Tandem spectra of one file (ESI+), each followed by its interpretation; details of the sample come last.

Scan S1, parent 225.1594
81.0696	5	C6H9+
98.0961	31	C6H12N+
115.1226	1
128.0707	1
139.0862	1
157.0968	1
179.0698	1
196.1327	3	C11H18NO2+
207.1489	14	C12H19N2O+
208.1329	3	C12H18NO2+
225.1595	100	C12H21N2O2+ (precursor)
Result: Ion formula C12H21N2O2+; adduct and structure open. Eluted at 1.2 min.

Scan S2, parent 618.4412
57.0340	4	C3H5O+
59.0465	9
59.0495	67	C3H7O+
87.0436	8	C4H7O2+
89.0592	52	C4H9O2+
99.0802	4	C6H11O+
103.0749	9	C5H11O2+
107.0695	3
115.0750	9	C6H11O2+
117.0905	100	C6H13O2+
133.0854	41	C6H13O3+
147.1009	9	C7H15O3+
175.1321	23	C9H19O3+
177.1113	17	C8H17O4+
185.1154	6
195.1223	10	C8H19O5+
233.1737	9	C12H25O4+
253.1633	3
Result: C29H64NO12+; most likely C29H60O12 as [M+NH4]+. No structure assigned. Class: Organooxygen compounds. Eluted at 6.8 min.
Chance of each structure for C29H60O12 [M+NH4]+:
CC(CO)OCC(C)OCC(C)OCC(C)OCC(C)OCC(C)OCC(C)OCCOCCOCCOCCO (in silico), p=0.19
not listed, p=0.81

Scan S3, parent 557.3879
57.0339	34	C3H5O+
59.0464	7
59.0495	57	C3H7O+
73.0280	24	C3H5O2+
73.0643	6	C4H9O+
75.0436	66	C3H7O2+
91.0385	11	C3H7O3+
97.0643	20	C6H9O+
99.0799	24	C6H11O+
113.0592	29	C6H9O2+
115.0749	94	C6H11O2+
117.0906	58	C6H13O2+
131.0700	6	C6H11O3+
133.0855	100	C6H13O3+
173.1168	51	C9H17O3+
175.1320	11	C9H19O3+
191.1272	23	C9H19O4+
249.1687	6	C12H25O5+
Result: Ion formula C27H57O11+; adduct and structure open. Eluted at 6.4 min.

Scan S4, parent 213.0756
111.0434	17	C6H7O2+
114.0550	7
121.0648	15	C8H9O+
125.0592	13	C7H9O2+
127.1227	7
139.0753	16	C8H11O2+
149.0590	14	C9H9O2+
151.0744	10	C9H11O2+
153.0544	43	C8H9O3+
165.2030	7
167.0335	13	C8H7O4+
167.0698	81	C9H11O3+
169.8639	7
171.0654	8	C8H11O4+
177.0543	13	C10H9O3+
177.1024	11
195.0650	40	C10H11O4+
213.0751	100	C10H13O5+ (precursor)
Result: C10H13O5+; most likely C10H12O5 as [M+H]+. No structure assigned. Eluted at 2.2 min.

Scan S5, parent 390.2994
125.0957	9	C8H13O+
145.1008	4	C11H13+
147.1164	5	C11H15+
149.1321	4
161.1322	4	C12H17+
163.1475	4	C12H19+
199.1479	4
215.1792	10	C16H23+
227.1423	11
245.1527	23	C16H21O2+
255.1740	4
259.1674	4
309.2566	68	C23H33+
319.2411	8	C24H31+
337.2515	59	C24H33O+
355.2617	100	C24H35O2+
372.2888	34	C24H38NO2+
390.2986	37	C24H40NO3+ (precursor)
Result: Ion formula C24H40NO3+; adduct and structure open. Eluted at 6.4 min.

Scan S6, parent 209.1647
82.0648	1
83.0852	3	C6H11+
100.1117	21	C6H14N+
103.0751	1
110.0598	1	C6H8NO+
127.0864	5	C6H11N2O+
128.0704	3
139.0864	11	C7H11N2O+
209.1646	100	C12H21N2O+ (precursor)
Result: Ion formula C12H21N2O+; adduct and structure open. Eluted at 2.5 min.

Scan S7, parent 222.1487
91.0540	6	C7H7+
130.0859	4	C6H12NO2+
162.1272	5	C11H16N+
163.0363	20
164.1067	18	C10H14NO+
204.1018	3
204.1378	80	C13H18NO+
222.1475	100	C13H20NO2+ (precursor)
Result: Ion formula C13H20NO2+; adduct and structure open. Eluted at 2.1 min.

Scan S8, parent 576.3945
59.0488	10	C3H7O+
87.0437	12	C4H7O2+
89.0594	100	C4H9O2+
98.0961	4
101.0595	9	C5H9O2+
103.0386	2
103.0749	23	C5H11O2+
107.0701	9	C4H11O3+
116.0702	6
116.1067	7
129.0911	4
131.0701	5	C6H11O3+
133.0857	81	C6H13O3+
147.1013	31	C7H15O3+
158.1173	33	C8H16NO2+
175.0969	3
177.1117	11	C8H17O4+
191.1274	8	C9H19O4+
Result: Ion formula C26H58NO12+; adduct and structure open. Eluted at 5.3 min.

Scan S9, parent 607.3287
57.9596	2
87.9520	2
89.0600	6	C4H9O2+
96.9515	3
133.0858	3
161.9643	3
251.0419	3
303.0021	2
331.2091	3
385.9676	3
460.7920	3
487.3233	100
517.8789	3
607.3369	35
Result: C27H52NaO13+; most likely C27H52O13 as [M+Na]+. No structure assigned. Another ion of the same compound would help confirm this. Eluted at 6.0 min.

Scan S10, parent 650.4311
59.0495	9	C3H7O+
87.0436	14	C4H7O2+
89.0593	100	C4H9O2+
101.0589	2
103.0749	7	C5H11O2+
107.0699	8	C4H11O3+
117.0907	10	C6H13O2+
129.0905	3
131.0696	6	C6H11O3+
133.0856	96	C6H13O3+
147.1012	8	C7H15O3+
151.0956	2
175.0962	2
177.1118	16	C8H17O4+
191.1265	3
Result: C29H64NO14+; most likely C29H60O14 as [M+NH4]+. No structure assigned. Eluted at 5.2 min.

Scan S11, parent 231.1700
64.0299	3
69.9952	2
72.0810	6	C4H10N+
86.0959	20	C5H12N+
87.0806	3
107.0771	3
125.0723	3
128.0703	8	C6H10NO2+
132.0239	3
145.0276	2
167.0689	3
168.1386	5	C10H18NO+
171.1490	3
196.1327	33	C11H18NO2+
203.0702	4
214.1432	100	C11H20NO3+
231.1723	17	C11H23N2O3+ (precursor)
Result: C11H23N2O3+; most likely C11H22N2O3 as [M+H]+. No structure assigned. Eluted at 2.1 min.
Chance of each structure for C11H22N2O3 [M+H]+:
NCCCCCNC(=O)CCCCC(=O)O (in silico), p=0.15
NCCCCNC(=O)CCCCCC(=O)O (in silico), p=0.05
not listed, p=0.80

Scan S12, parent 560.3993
59.0468	10
59.0499	31	C3H7O+
87.0436	10	C4H7O2+
89.0592	91	C4H9O2+
99.0802	4	C6H11O+
101.0593	21	C5H9O2+
103.0749	100	C5H11O2+
107.0697	12	C4H11O3+
115.0748	7	C6H11O2+
117.0906	20	C6H13O2+
133.0855	48	C6H13O3+
145.0862	5	C7H13O3+
147.1012	76	C7H15O3+
158.1170	9	C8H16NO2+
161.1168	18	C8H17O3+
177.1122	7	C8H17O4+
191.1267	14	C9H19O4+
205.1420	12	C10H21O4+
Result: C26H58NO11+; most likely C26H54O11 as [M+NH4]+. No structure assigned. Class: Organooxygen compounds. Eluted at 6.1 min.

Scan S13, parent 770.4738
87.0437	14	C4H7O2+
89.0593	84	C4H9O2+
99.0437	2
101.0593	10	C5H9O2+
107.0699	7	C4H11O3+
127.0754	2
131.0699	7	C6H11O3+
133.0856	100	C6H13O3+
145.0857	9	C7H13O3+
151.0964	2
171.1019	2
175.0963	4
177.1119	25	C8H17O4+
Result: C33H72NO18+; most likely C33H68O18 as [M+NH4]+. No structure assigned. Eluted at 4.3 min.
Chance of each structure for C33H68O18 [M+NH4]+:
OCCOCCOCCOCCOCCOCC(COCCOCCOCCOCCOCCO)OCCOCCOCCOCCOCCO, p=0.13
not listed, p=0.87

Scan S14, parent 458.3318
59.0494	42	C3H7O+
87.0435	13	C4H7O2+
89.0593	69	C4H9O2+
101.0595	18	C5H9O2+
103.0385	7	C4H7O3+
103.0749	100	C5H11O2+
107.0695	7	C4H11O3+
115.0750	31	C6H11O2+
117.0536	4	C5H9O3+
117.0907	19	C6H13O2+
133.0855	38	C6H13O3+
147.1011	75	C7H15O3+
161.1167	24	C8H17O3+
164.9185	4
191.1263	13	C9H19O4+
205.1421	10	C10H21O4+
267.2972	4
376.6519	4
Result: C21H48NO9+; most likely C21H44O9 as [M+NH4]+. No structure assigned. Class: Organooxygen compounds. Eluted at 5.4 min.
Chance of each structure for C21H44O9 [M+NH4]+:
CCCCOCCOCCOCCOCCOCCOCCOCCOCCOC, p=0.17
not listed, p=0.83

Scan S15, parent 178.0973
59.0189	1
60.9049	1
66.9494	1
109.9189	1
112.1064	1
118.0214	1
119.0487	14	C8H7O+
160.0753	3
178.0976	100	C9H12N3O+ (precursor)
Result: C9H12N3O+; most likely C9H11N3O as [M+H]+. No structure assigned. Class: Benzene and substituted derivatives. Eluted at 1.1 min.

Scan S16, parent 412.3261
57.0339	3
59.0494	57	C3H7O+
89.0592	4	C4H9O2+
99.0800	4	C6H11O+
101.0955	2
103.0746	3
115.0748	5	C6H11O2+
117.0907	100	C6H13O2+
133.0849	3
135.1012	4
157.1207	2
175.1326	33	C9H19O3+
193.1422	3
233.1746	8
251.1838	4
367.2682	8	C18H39O7+
Result: C20H46NO7+; most likely C20H42O7 as [M+NH4]+. No structure assigned. Eluted at 5.8 min.
Chance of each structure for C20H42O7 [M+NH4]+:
CCOC(C)COC(C)COC(C)COC(C)COC(C)COC(C)CO, p=0.24
CCOCC(C)OCC(C)OCC(C)OCC(C)OCC(C)OCC(C)O, p=0.20
not listed, p=0.56

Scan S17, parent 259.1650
96.0804	4	C6H10N+
114.0910	100	C6H12NO+
128.0704	6	C6H10NO2+
131.1176	5	C6H15N2O+
206.1173	6	C12H16NO2+
224.1279	17	C12H18NO3+
241.1544	25	C12H21N2O3+
242.1384	7	C12H20NO4+
259.1651	7	C12H23N2O4+ (precursor)
Result: C12H23N2O4+; most likely C12H22N2O4 as [M+H]+. No structure assigned. Eluted at 2.5 min.
Chance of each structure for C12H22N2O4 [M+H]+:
NC(=O)CCCCCNC(=O)CCCCC(=O)O (in silico), p=0.15
not listed, p=0.85

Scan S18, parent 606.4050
59.0494	6	C3H7O+
87.0437	13	C4H7O2+
89.0593	95	C4H9O2+
101.0592	5	C5H9O2+
103.0748	11	C5H11O2+
107.0699	10	C4H11O3+
117.0904	6	C6H13O2+
129.0903	4
131.0702	5	C6H11O3+
133.0855	100	C6H13O3+
147.1012	16	C7H15O3+
151.0965	3
175.0961	3
177.1117	21	C8H17O4+
191.1278	5	C9H19O4+
Result: C27H60NO13+; most likely C27H56O13 as [M+NH4]+. No structure assigned. Eluted at 5.0 min.

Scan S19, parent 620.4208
59.0495	10	C3H7O+
73.0286	2
87.0438	15	C4H7O2+
89.0594	100	C4H9O2+
101.0594	8	C5H9O2+
103.0386	7	C4H7O3+
103.0751	23	C5H11O2+
107.0699	9	C4H11O3+
117.0907	3
129.0911	4	C7H13O2+
131.0704	5	C6H11O3+
133.0858	93	C6H13O3+
145.0857	3
147.1014	25	C7H15O3+
161.1174	3
175.0963	4
177.1120	13	C8H17O4+
191.1276	9	C9H19O4+
Result: C28H62NO13+; most likely C28H58O13 as [M+NH4]+. No structure assigned. Eluted at 5.4 min.

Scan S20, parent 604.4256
59.0466	6
59.0496	33	C3H7O+
73.0286	5	C3H5O2+
87.0437	12	C4H7O2+
89.0593	100	C4H9O2+
101.0592	28	C5H9O2+
103.0749	89	C5H11O2+
107.0696	11	C4H11O3+
115.0749	7	C6H11O2+
117.0905	14	C6H13O2+
129.0901	6	C7H13O2+
133.0855	59	C6H13O3+
145.0856	6	C7H13O3+
147.1012	75	C7H15O3+
161.1168	14	C8H17O3+
177.1109	6	C8H17O4+
191.1272	13	C9H19O4+
205.1427	12	C10H21O4+
Result: C28H62NO12+; most likely C28H58O12 as [M+NH4]+. No structure assigned. Eluted at 6.1 min.

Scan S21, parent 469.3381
207.1490	4	C12H19N2O+
208.1330	2
209.1646	2
210.1486	3
226.1435	4	C12H20NO3+
324.2640	13	C18H34N3O2+
336.2273	3
433.3167	32	C24H41N4O3+
434.3204	4
451.3271	100	C24H43N4O4+
452.3303	13
469.3375	49	C24H45N4O5+ (precursor)
Result: C24H45N4O5+; most likely C24H44N4O5 as [M+H]+. No structure assigned. Class: Lactams. Eluted at 3.4 min.

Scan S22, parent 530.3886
59.0487	72	C3H7O+
87.0432	4
89.0592	49	C4H9O2+
99.0797	4	C6H11O+
101.0592	16	C5H9O2+
101.0956	4	C6H13O+
103.0748	100	C5H11O2+
115.0750	11	C6H11O2+
117.0547	4
117.0905	48	C6H13O2+
121.0857	4	C5H13O3+
133.0854	8	C6H13O3+
143.1071	4
147.1010	36	C7H15O3+
161.1166	31	C8H17O3+
175.1351	12	C12H17N+•
205.1473	12
219.1639	6
Result: C25H56NO10+; most likely C25H52O10 as [M+NH4]+. No structure assigned. Eluted at 6.6 min.
Chance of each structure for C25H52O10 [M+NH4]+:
CC(CO)OCC(C)OCC(C)OCC(C)OCC(C)OCC(C)OCC(C)OCCOCCO (in silico), p=0.13
not listed, p=0.87

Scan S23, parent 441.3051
57.0341	23	C3H5O+
59.0467	6
59.0497	40	C3H7O+
73.0281	19	C3H5O2+
75.0438	65	C3H7O2+
89.0594	11	C4H9O2+
91.0388	8	C3H7O3+
97.0645	18	C6H9O+
99.0801	18	C6H11O+
103.0752	11	C5H11O2+
113.0594	24	C6H9O2+
115.0752	74	C6H11O2+
117.0908	36	C6H13O2+
131.0694	6	C6H11O3+
133.0858	100	C6H13O3+
173.1170	45	C9H17O3+
191.1277	25	C9H19O4+
249.1682	7	C12H25O5+
Result: C21H45O9+; most likely C21H44O9 as [M+H]+. No structure assigned. Class: Organooxygen compounds. Eluted at 5.4 min.

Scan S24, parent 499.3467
57.0339	29	C3H5O+
59.0464	8
59.0495	53	C3H7O+
73.0280	24	C3H5O2+
75.0436	67	C3H7O2+
91.0385	11	C3H7O3+
97.0643	18	C6H9O+
99.0800	22	C6H11O+
103.0750	8	C5H11O2+
113.0593	31	C6H9O2+
115.0749	88	C6H11O2+
117.0905	47	C6H13O2+
131.0698	7	C6H11O3+
133.0855	100	C6H13O3+
173.1168	52	C9H17O3+
175.1325	8	C9H19O3+
191.1272	25	C9H19O4+
249.1685	7	C12H25O5+
Result: Ion formula C24H51O10+; adduct and structure open. Eluted at 6.0 min.

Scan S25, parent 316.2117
62.0605	2
102.0910	80	C5H12NO+
115.0388	2
123.1165	19	C9H15+
128.1067	4	C7H14NO+
133.0492	2
184.1686	3
316.2111	100	C16H30NO5+ (precursor)
Result: C16H30NO5+; most likely C16H29NO5 as [M+H]+. No structure assigned. Eluted at 3.0 min.
Chance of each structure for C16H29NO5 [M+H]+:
COC(=O)CCC(=O)OCCN1C(C)(C)CC(O)CC1(C)C, p=0.11
CC1(C)CC(OC(=O)CCCC(=O)O)CC(C)(C)N1CCO (in silico), p=0.03
COC(=O)CCC(=O)OC1CC(C)(C)N(CCO)C(C)(C)C1 (in silico), p=0.03
not listed, p=0.83

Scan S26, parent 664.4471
59.0493	7	C3H7O+
73.0282	3
85.0643	2
87.0437	16	C4H7O2+
89.0592	100	C4H9O2+
101.0592	8	C5H9O2+
103.0383	4	C4H7O3+
103.0749	17	C5H11O2+
107.0698	9	C4H11O3+
117.0907	3
129.0905	4	C7H13O2+
131.0697	5	C6H11O3+
133.0855	92	C6H13O3+
147.1011	21	C7H15O3+
151.0962	3
173.1173	2
177.1115	17	C8H17O4+
191.1272	7	C9H19O4+
Result: C30H66NO14+; most likely C30H62O14 as [M+NH4]+. No structure assigned. Eluted at 5.5 min.

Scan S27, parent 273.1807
96.0807	4
114.0910	100	C6H12NO+
115.0753	3
128.0708	4
129.0544	8	C6H9O3+
131.1178	7	C6H15N2O+
143.0696	6	C7H11O3+
149.1072	6	C9H13N2+
150.9685	3
161.0802	6	C7H13O4+
175.0861	3
201.1094	2
206.1173	5	C12H16NO2+
224.1277	15	C12H18NO3+
229.0169	2
241.1540	32	C12H21N2O3+
255.1752	2
Result: Ion formula C13H25N2O4+; adduct and structure open. Eluted at 3.5 min.

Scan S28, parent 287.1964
100.1117	10	C6H14N+
114.0910	11	C6H12NO+
142.1224	100	C8H16NO+
159.1489	12	C8H19N2O+
210.1484	18	C12H20NO2+
228.1590	20	C12H22NO3+
269.1855	55	C14H25N2O3+
287.1960	7	C14H27N2O4+ (precursor)
Result: C14H27N2O4+; most likely C14H26N2O4 as [M+H]+. No structure assigned. Class: Fatty Acyls. Eluted at 3.4 min.
Chance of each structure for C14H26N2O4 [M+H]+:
CC(=O)NCCCCCCNC(=O)CCCCC(=O)O (in silico), p=0.17
not listed, p=0.83

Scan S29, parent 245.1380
83.0851	7	C6H11+
97.1009	20	C7H13+
107.0848	5	C8H11+
125.0957	39	C8H13O+
143.1059	5	C8H15O2+
153.0901	5	C9H13O2+
171.1008	13	C9H15O3+
189.1118	49	C9H17O4+
199.0747	6
199.1111	6
201.1121	19	C10H17O4+
203.1056	4
217.0840	9
217.1213	7
227.0694	8
227.1062	7
227.1250	7
245.1361	100	C12H21O5+ (precursor)
Result: Ion formula C12H21O5+; adduct and structure open. Eluted at 4.4 min.

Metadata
Source given for the study: environmental samples
Acquired on: LTQ Orbitrap Elite
Material: sea spray aerosol on filter
Data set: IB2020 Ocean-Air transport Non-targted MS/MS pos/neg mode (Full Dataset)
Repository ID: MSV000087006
